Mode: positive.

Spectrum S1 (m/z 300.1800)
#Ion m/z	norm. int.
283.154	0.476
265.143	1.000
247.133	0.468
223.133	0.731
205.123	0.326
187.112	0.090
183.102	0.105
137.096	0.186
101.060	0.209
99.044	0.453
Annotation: Assigned ions: 283.154 C15H23O5+, 265.143 C15H21O4+, 247.133 C15H19O3+, 223.133 C13H19O3+. Likely formula C15H22O5 ([M+NH4]+, ion C15H26NO5+). Retention time: 3.0 min.

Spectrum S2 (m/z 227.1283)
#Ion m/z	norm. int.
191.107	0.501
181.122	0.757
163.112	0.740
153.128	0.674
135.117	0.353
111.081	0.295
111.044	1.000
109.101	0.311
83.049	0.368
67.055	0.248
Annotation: Fragment formulas: 191.107 C12H15O2+, 181.122 C11H17O2+, 163.112 C11H15O+, 153.128 C10H17O+, 111.044 C6H7O2+, 83.049 C5H7O+. Ion formula C12H19O4+; adduct and structure open. Possibly formed in the source. Retention time: 3.0 min.

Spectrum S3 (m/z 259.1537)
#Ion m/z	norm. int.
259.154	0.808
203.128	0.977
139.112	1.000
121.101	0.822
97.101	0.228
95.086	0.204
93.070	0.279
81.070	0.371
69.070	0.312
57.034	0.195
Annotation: Assigned ions: 203.128 C10H19O4+, 139.112 C9H15O+, 81.070 C6H9+, 69.070 C5H9+. Likely formula C13H22O5 ([M+H]+, ion C13H23O5+). Retention time: 3.0 min.
Candidates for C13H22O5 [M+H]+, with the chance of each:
0.09 10-(oxiran-2-ylmethoxy)-10-oxodecanoic acid, O=C(O)CCCCCCCCC(=O)OCC1CO1
0.03 O=C1CCCCCCCCC(=O)OCC(O)CO1 (in silico)
0.88 not listed

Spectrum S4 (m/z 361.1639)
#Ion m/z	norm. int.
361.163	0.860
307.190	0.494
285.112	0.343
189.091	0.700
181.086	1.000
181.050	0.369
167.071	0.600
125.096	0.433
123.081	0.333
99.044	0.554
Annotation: Assigned ions: 285.112 C17H17O4+, 189.091 C12H13O2+, 181.086 C10H13O3+, 181.050 C9H9O4+, 167.071 C9H11O3+, 99.044 C5H7O2+. Ion formula C20H25O6+; adduct and structure open. Retention time: 3.0 min.

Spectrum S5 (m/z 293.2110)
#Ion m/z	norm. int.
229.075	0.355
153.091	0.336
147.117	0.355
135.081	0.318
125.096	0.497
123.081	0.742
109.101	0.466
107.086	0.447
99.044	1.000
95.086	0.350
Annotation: Peaks explained: 147.117 C11H15+, 109.101 C8H13+, 107.086 C8H11+, 99.044 C5H7O2+. Ion formula C18H29O3+; adduct and structure open. Retention time: 3.0 min.

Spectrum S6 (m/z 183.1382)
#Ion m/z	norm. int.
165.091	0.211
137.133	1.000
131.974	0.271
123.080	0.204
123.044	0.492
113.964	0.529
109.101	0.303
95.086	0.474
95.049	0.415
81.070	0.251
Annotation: Main product ions: 137.133 C10H17+, 109.101 C8H13+, 95.086 C7H11+, 95.049 C6H7O+, 81.070 C6H9+. Likely formula C11H18O2 ([M+H]+, ion C11H19O2+). Retention time: 3.0 min.

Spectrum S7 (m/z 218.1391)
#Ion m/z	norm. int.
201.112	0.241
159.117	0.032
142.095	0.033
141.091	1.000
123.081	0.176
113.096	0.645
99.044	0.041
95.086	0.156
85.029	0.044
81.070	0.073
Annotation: Peaks explained: 201.112 C10H17O4+, 141.091 C8H13O2+, 113.096 C7H13O+, 95.086 C7H11+, 85.029 C4H5O2+, 81.070 C6H9+. Likely formula C10H16O4 ([M+NH4]+, ion C10H20NO4+). Retention time: 3.0 min.

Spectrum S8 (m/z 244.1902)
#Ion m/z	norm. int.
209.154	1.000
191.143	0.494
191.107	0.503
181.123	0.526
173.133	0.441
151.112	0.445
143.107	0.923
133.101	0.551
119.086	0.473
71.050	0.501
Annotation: Main product ions: 209.154 C13H21O2+, 181.123 C11H17O2+, 143.107 C8H15O2+. Likely formula C13H22O3 ([M+NH4]+, ion C13H26NO3+). Retention time: 3.0 min.

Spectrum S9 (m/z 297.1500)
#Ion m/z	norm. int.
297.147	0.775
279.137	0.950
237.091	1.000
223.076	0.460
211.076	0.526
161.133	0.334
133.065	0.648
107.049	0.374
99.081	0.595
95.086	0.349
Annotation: Main product ions: 279.137 C19H19O2+, 237.091 C16H13O2+. Likely formula C19H20O3 ([M+H]+, ion C19H21O3+). Retention time: 3.0 min.

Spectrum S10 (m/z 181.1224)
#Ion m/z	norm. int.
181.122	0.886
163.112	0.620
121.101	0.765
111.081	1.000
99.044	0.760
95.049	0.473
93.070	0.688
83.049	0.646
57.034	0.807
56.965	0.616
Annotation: Ion formula C11H17O2+; adduct and structure open. Retention time: 3.0 min.

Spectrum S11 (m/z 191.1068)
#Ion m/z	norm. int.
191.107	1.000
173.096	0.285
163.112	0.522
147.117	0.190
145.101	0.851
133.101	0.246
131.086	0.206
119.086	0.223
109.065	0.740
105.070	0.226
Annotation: Peaks explained: 145.101 C11H13+, 109.065 C7H9O+. Ion formula C12H15O2+; adduct and structure open. Retention time: 3.0 min.

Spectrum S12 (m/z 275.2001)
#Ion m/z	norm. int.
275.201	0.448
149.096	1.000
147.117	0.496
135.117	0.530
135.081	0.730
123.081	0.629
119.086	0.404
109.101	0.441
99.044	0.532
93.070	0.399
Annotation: Main product ions: 149.096 C10H13O+, 135.081 C9H11O+. Ion formula C18H27O2+; adduct and structure open. Retention time: 3.0 min.

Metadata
Source: Homo sapiens
MS platform: Q Exactive
Preparation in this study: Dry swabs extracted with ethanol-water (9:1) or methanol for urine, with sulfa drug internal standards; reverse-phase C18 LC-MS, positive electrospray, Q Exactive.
Sample metadata: clinical group: healthy; extract: ethanol-water (9:1); method: C18 positive ESI, Q Exactive; material: oral cavity
Data set: Amerindians UrbanizationGradient
